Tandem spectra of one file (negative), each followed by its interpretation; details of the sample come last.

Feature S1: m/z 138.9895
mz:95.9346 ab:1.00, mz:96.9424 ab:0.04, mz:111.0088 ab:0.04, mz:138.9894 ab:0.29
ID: Likely formula C3H8O2S2 ([M-H]-, ion C3H7O2S2-). Estimated probability 0.99. Energy setting: 27.5.
Ranked candidates for C3H8O2S2 [M-H]-: CCCS(=O)(O)=S 47% | CC(C)S(=O)(O)=S 7% | CCCO[SH](=O)=S 5% | CC(C)O[SH](=O)=S 3% | none of these 38%

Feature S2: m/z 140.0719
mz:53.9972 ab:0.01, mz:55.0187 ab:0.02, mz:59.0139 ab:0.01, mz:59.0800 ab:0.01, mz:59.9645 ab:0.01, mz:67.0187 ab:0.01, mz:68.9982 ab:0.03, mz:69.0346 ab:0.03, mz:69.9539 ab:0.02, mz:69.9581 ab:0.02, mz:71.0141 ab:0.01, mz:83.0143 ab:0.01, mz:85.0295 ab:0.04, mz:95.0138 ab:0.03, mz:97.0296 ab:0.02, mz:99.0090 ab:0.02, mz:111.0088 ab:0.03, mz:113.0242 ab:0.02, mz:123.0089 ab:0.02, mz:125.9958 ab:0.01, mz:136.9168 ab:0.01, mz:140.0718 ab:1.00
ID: Ion formula C7H10NO2-; adduct and structure open. Estimated probability 1.00. Energy setting: 27.5.
Fragment ions: 55.0187 C3H3O- (C4H7NO lost) | 59.0139 C2H3O2- (C5H7N lost) | 67.0187 C4H3O- (C3H7NO lost) | 68.9982 C3HO2- (C4H9N lost) | 69.0346 C4H5O- (C3H5NO lost) | 71.0141 C3H3O2- (C4H7N lost) | 83.0143 C4H3O2- (C3H7N lost) | 85.0295 C4H5O2- (C3H5N lost) | 95.0138 C5H3O2- (C2H7N lost) | 97.0296 C5H5O2- (C2H5N lost) | 140.0718 C7H10NO2- (precursor)

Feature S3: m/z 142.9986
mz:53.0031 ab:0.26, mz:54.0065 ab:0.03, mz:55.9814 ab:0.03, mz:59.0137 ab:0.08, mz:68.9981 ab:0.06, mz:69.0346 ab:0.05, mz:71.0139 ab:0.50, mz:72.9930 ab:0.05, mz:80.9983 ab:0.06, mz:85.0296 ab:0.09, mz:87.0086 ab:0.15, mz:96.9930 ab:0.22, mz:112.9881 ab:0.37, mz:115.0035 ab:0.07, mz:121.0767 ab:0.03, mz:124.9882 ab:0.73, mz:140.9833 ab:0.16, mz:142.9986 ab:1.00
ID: Ion formula C5H3O5-; adduct and structure open. Estimated probability 1.00. Energy setting: 27.5.
Fragment ions: 53.0031 C3HO- (C2H2O4 lost) | 59.0137 C2H3O2- (C3O3 lost) | 68.9981 C3HO2- (C2H2O3 lost) | 71.0139 C3H3O2- (C2O3 lost) | 72.9930 C2HO3- (C3H2O2 lost) | 80.9983 C4HO2- (CH2O3 lost) | 87.0086 C3H3O3- (C2O2 lost) | 96.9930 C4HO3- (CH2O2 lost) | 112.9881 C4HO4- (CH2O lost) | 115.0035 C4H3O4- (CO lost) | 142.9986 C5H3O5- (precursor)

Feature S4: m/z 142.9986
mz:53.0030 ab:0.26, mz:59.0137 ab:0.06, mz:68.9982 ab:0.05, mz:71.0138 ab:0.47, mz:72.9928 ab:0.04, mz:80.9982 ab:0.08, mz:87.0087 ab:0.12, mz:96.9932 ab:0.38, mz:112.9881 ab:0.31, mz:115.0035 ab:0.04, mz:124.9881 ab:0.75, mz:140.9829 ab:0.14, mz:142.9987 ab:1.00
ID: Ion formula C5H3O5-; adduct and structure open. Estimated probability 1.00. Energy setting: 27.5.
Fragment ions: 53.0030 C3HO- (C2H2O4 lost) | 59.0137 C2H3O2- (C3O3 lost) | 68.9982 C3HO2- (C2H2O3 lost) | 71.0138 C3H3O2- (C2O3 lost) | 72.9928 C2HO3- (C3H2O2 lost) | 80.9982 C4HO2- (CH2O3 lost) | 87.0087 C3H3O3- (C2O2 lost) | 96.9932 C4HO3- (CH2O2 lost) | 112.9881 C4HO4- (CH2O lost) | 115.0035 C4H3O4- (CO lost) | 142.9987 C5H3O5- (precursor)

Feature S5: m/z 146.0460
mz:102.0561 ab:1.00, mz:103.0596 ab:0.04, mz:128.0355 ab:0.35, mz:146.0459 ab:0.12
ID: Formula C5H9NO4 ([M-H]-), rings plus double bonds: 2. No structure assigned. Energy setting: 27.5.
Fragment ions: 102.0561 C4H8NO2- (CO2 lost) | 128.0355 C5H6NO3- (H2O lost) | 146.0459 C5H8NO4- (precursor)

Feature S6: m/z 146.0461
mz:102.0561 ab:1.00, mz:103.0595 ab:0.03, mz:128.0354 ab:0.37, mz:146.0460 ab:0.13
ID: glutamic acid, NC(CCC(=O)O)C(=O)O; C5H9NO4, [M-H]-. No standard was run. Class: Carboxylic acids and derivatives. Estimated probability 0.96. Energy setting: 27.5.
Fragment ions: 102.0561 C4H8NO2- (CO2 lost) | 128.0354 C5H6NO3- (H2O lost) | 146.0460 C5H8NO4- (precursor)
Ranked candidates for C5H9NO4 [M-H]-: glutamic acid, NC(CCC(=O)O)C(=O)O 96% | none of these 4%

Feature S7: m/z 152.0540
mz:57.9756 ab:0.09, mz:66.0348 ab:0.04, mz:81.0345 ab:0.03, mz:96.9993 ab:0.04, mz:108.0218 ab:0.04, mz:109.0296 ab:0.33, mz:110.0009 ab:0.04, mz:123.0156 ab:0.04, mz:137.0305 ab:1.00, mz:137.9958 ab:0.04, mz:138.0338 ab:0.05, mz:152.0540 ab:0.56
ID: Likely formula C8H11NS ([M-H]-, ion C8H10NS-). Estimated probability 0.97. Energy setting: 27.5.
Fragment ions: 57.9756 CNS- (C7H10 lost) | 66.0348 C4H4N- (C4H6S lost) | 137.0305 C7H7NS-• | 152.0540 C8H10NS- (precursor)

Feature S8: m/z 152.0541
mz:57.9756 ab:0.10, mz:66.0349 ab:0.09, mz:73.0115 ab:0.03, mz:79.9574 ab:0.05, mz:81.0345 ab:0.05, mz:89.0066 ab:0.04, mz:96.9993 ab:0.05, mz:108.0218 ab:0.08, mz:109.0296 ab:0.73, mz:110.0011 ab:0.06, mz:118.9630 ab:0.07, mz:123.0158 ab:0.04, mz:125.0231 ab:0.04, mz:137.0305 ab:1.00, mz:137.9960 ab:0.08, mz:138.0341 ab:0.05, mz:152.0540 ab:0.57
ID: Likely formula C8H11NS ([M-H]-, ion C8H10NS-). Estimated probability 0.96. Energy setting: 27.5.
Fragment ions: 57.9756 CNS- (C7H10 lost) | 66.0349 C4H4N- (C4H6S lost) | 137.0305 C7H7NS-• | 152.0540 C8H10NS- (precursor)

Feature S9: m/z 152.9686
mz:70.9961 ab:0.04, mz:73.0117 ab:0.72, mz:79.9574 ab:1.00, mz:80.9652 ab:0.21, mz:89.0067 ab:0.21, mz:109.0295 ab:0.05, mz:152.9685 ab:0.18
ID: Likely formula C3H6O3S2 ([M-H]-, ion C3H5O3S2-). Estimated probability 0.99. Energy setting: 27.5.
Fragment ions: 70.9961 C3H3S- (H2O3S lost) | 73.0117 C3H5S- (SO3 lost) | 80.9652 HO3S- (C3H4S lost) | 89.0067 C3H5OS- (O2S lost) | 152.9685 C3H5O3S2- (precursor)
Ranked candidates for C3H6O3S2 [M-H]-: Propenyl thiosulfate, CC=CSS(=O)(=O)O 42% | 1-sulfanylprop-1-ene-1-sulfonic acid, CC=C(S)S(=O)(=O)O 4% | none of these 54%

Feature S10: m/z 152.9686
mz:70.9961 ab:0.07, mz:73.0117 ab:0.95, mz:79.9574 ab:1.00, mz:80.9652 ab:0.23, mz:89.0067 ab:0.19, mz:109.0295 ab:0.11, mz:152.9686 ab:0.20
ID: Likely formula C3H6O3S2 ([M-H]-, ion C3H5O3S2-). Estimated probability 0.99. Energy setting: 27.5.
Fragment ions: 70.9961 C3H3S- (H2O3S lost) | 73.0117 C3H5S- (SO3 lost) | 80.9652 HO3S- (C3H4S lost) | 89.0067 C3H5OS- (O2S lost) | 152.9686 C3H5O3S2- (precursor)
Ranked candidates for C3H6O3S2 [M-H]-: Propenyl thiosulfate, CC=CSS(=O)(=O)O 42% | 1-sulfanylprop-1-ene-1-sulfonic acid, CC=C(S)S(=O)(=O)O 4% | none of these 54%

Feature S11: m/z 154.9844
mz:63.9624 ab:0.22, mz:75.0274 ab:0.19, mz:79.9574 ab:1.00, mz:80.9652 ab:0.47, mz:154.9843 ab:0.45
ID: Likely formula C3H8O3S2 ([M-H]-, ion C3H7O3S2-). Estimated probability 1.00. Energy setting: 27.5.
Fragment ions: 75.0274 C3H7S- (SO3 lost) | 80.9652 HO3S- (C3H6S lost) | 154.9843 C3H7O3S2- (precursor)
Ranked candidates for C3H8O3S2 [M-H]-: Propyl thiosulfate, CCCSS(=O)(=O)O 31% | 2-sulfosulfanylpropane, CC(C)SS(=O)(=O)O 4% | none of these 65%

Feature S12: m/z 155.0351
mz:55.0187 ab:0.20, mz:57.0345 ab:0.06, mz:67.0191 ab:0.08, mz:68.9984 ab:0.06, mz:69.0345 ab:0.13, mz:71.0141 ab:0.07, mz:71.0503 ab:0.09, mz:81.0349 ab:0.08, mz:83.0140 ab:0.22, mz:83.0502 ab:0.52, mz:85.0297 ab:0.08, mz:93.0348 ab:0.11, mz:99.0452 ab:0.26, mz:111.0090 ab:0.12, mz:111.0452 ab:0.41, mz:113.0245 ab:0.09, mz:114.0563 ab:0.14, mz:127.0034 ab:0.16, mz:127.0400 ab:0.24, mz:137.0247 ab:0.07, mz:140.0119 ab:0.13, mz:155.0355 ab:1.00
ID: Ion formula C7H7O4-; adduct and structure open. Estimated probability 1.00. Energy setting: 27.5.
Fragment ions: 55.0187 C3H3O- | 57.0345 C3H5O- (C4H2O3 lost) | 67.0191 C4H3O- (C3H4O3 lost) | 68.9984 C3HO2- (C4H6O2 lost) | 69.0345 C4H5O- (C3H2O3 lost) | 71.0141 C3H3O2- (C4H4O2 lost) | 71.0503 C4H7O- (C3O3 lost) | 81.0349 C5H5O- (C2H2O3 lost) | 83.0140 C4H3O2- (C3H4O2 lost) | 83.0502 C5H7O- (C2O3 lost) | 85.0297 C4H5O2- (C3H2O2 lost) | 93.0348 C6H5O- (CH2O3 lost) | 99.0452 C5H7O2- (C2O2 lost) | 111.0090 C5H3O3- (C2H4O lost) | 111.0452 C6H7O2- (CO2 lost) | 113.0245 C5H5O3- (C2H2O lost) | 127.0034 C5H3O4- (C2H4 lost) | 127.0400 C6H7O3- (CO lost) | 137.0247 C7H5O3- (H2O lost) | 140.0119 C6H4O4-• | 155.0355 C7H7O4- (precursor)

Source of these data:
Study organism: Allium macrostemon
Mass spectrometer: Q Exactive
Data set: Reference metabolome of Allium macrostemon, several tissues, redundant spectra removed
